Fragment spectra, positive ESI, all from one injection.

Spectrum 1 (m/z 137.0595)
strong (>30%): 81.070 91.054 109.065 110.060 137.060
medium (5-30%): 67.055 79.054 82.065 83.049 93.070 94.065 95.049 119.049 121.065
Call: Composition C8H9O2+; not identified further. tR 47 s.
Fragment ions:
  m/z 137.060 C8H9O2+ (precursor)
  m/z 119.049 C8H7O+ (H2O lost)
  m/z 109.065 C7H9O+ (CO lost)
  m/z 95.049 C6H7O+ (C2H2O lost)
  m/z 93.070 C7H9+ (CO2 lost)
  m/z 91.054 C7H7+ (CH2O2 lost)
  m/z 83.049 C5H7O+ (C3H2O lost)
  m/z 81.070 C6H9+ (C2O2 lost)
  m/z 79.054 C6H7+ (C2H2O2 lost)
  m/z 67.055 C5H7+ (C3H2O2 lost)

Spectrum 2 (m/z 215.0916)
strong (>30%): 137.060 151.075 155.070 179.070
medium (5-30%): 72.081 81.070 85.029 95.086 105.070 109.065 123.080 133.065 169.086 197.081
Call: Ion C10H15O5+, likely [M+H]+ of C10H14O5; structure open. tR 66 s.
Fragment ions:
  m/z 197.081 C10H13O4+ (H2O lost)
  m/z 179.070 C10H11O3+ (2 H2O lost)
  m/z 169.086 C9H13O3+ (CH2O2 lost)
  m/z 155.070 C8H11O3+ (C2H4O2 lost)
  m/z 151.075 C9H11O2+ (CH2O2 + H2O lost)
  m/z 137.060 C8H9O2+ (C2H6O3 lost)
  m/z 133.065 C9H9O+ (CH6O4 lost)
  m/z 123.080 C8H11O+ (C2H4O4 lost)
  m/z 109.065 C7H9O+
  m/z 105.070 C8H9+
  m/z 95.086 C7H11+
  m/z 85.029 C4H5O2+
  m/z 81.070 C6H9+

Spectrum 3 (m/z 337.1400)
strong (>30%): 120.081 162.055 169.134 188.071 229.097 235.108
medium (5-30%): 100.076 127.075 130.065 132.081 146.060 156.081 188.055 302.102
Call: Ion C16H21N2O6+, likely [M+H]+ of C16H20N2O6; structure open. tR 53 s.
Fragment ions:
  m/z 302.102 C16H16NO5+ (H2O + NH3 lost)
  m/z 235.108 C12H15N2O3+
  m/z 229.097 C13H13N2O2+
  m/z 188.071 C11H10NO2+
  m/z 188.055 C7H10NO5+
  m/z 169.134 C9H17N2O+
  m/z 162.055 C9H8NO2+
  m/z 156.081 C11H10N+
  m/z 146.060 C9H8NO+
  m/z 132.081 C9H10N+
  m/z 130.065 C9H8N+
  m/z 127.075 C7H11O2+
  m/z 120.081 C8H10N+
  m/z 100.076 C5H10NO+

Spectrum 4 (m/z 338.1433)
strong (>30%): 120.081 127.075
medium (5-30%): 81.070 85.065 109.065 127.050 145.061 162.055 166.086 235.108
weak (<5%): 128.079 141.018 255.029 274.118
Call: Composition C13H24NO9+; not identified further. tR 58 s.
Fragment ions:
  m/z 166.086 C9H12NO2+
  m/z 162.055 C9H8NO2+
  m/z 141.018 C6H5O4+
  m/z 127.075 C7H11O2+
  m/z 109.065 C7H9O+
  m/z 85.065 C5H9O+
  m/z 81.070 C6H9+

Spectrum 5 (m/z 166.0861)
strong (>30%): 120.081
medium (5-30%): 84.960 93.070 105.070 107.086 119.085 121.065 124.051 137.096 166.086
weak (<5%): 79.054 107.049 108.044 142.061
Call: Composition C9H12NO2+; not identified further. tR 59 s.
Fragment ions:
  m/z 166.086 C9H12NO2+ (precursor)
  m/z 121.065 C8H9O+ (CH3NO lost)
  m/z 120.081 C8H10N+ (CH2O2 lost)
  m/z 108.044 C6H6NO+ (C3H6O lost)
  m/z 107.086 C8H11+ (CHNO2 lost)
  m/z 107.049 C7H7O+ (C2H5NO lost)
  m/z 105.070 C8H9+ (CH3NO2 lost)
  m/z 93.070 C7H9+ (C2H3NO2 lost)
  m/z 79.054 C6H7+ (C3H5NO2 lost)

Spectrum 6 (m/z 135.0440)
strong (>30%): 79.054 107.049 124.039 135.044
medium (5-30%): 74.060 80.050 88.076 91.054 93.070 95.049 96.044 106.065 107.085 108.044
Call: Composition C8H7O2+; not identified further. tR 50 s.
Fragment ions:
  m/z 135.044 C8H7O2+ (precursor)
  m/z 107.049 C7H7O+ (CO lost)
  m/z 91.054 C7H7+ (CO2 lost)
  m/z 79.054 C6H7+ (C2O2 lost)

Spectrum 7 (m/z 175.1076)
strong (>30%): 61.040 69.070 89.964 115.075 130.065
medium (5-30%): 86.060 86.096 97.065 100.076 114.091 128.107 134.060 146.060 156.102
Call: Ion C7H15N2O3+, likely [M+H]+ of C7H14N2O3; structure open. tR 62 s.
Fragment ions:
  m/z 115.075 C6H11O2+ (CH4N2O lost)
  m/z 114.091 C6H12NO+ (CH3NO2 lost)
  m/z 100.076 C5H10NO+ (C2H5NO2 lost)
  m/z 97.065 C6H9O+ (CH6N2O2 lost)
  m/z 86.096 C5H12N+ (C2H3NO3 lost)
  m/z 86.060 C4H8NO+ (C3H7NO2 lost)
  m/z 69.070 C5H9+

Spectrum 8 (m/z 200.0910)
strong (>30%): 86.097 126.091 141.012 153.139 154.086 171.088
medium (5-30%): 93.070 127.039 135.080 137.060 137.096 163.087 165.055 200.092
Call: Composition C9H14NO4+; not identified further. tR 46 s.
Fragment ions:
  m/z 200.092 C9H14NO4+ (precursor)
  m/z 165.055 C9H9O3+ (H2O + NH3 lost)
  m/z 154.086 C8H12NO2+ (CH2O2 lost)
  m/z 137.060 C8H9O2+ (CH5NO2 lost)
  m/z 127.039 C6H7O3+ (C3H7NO lost)
  m/z 126.091 C7H12NO+ (C2H2O3 lost)
  m/z 93.070 C7H9+
  m/z 86.097 C5H12N+
Ranked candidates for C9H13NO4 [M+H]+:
  Anticapsin, NC(CC1CCC(=O)C2OC12)C(=O)O: 0.10
  something else: 0.90

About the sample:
Source: Homo sapiens
Mass spectrometer: Q Exactive
Preparation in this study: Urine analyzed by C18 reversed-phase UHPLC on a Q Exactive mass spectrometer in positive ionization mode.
Clinical group: healthy
Material: urine
Method: C18 RP-UHPLC positive mode, Q Exactive
Project: SEED Grants - - Urine
Keywords: GNPS, Urine, SEED Grants, Metabolomics
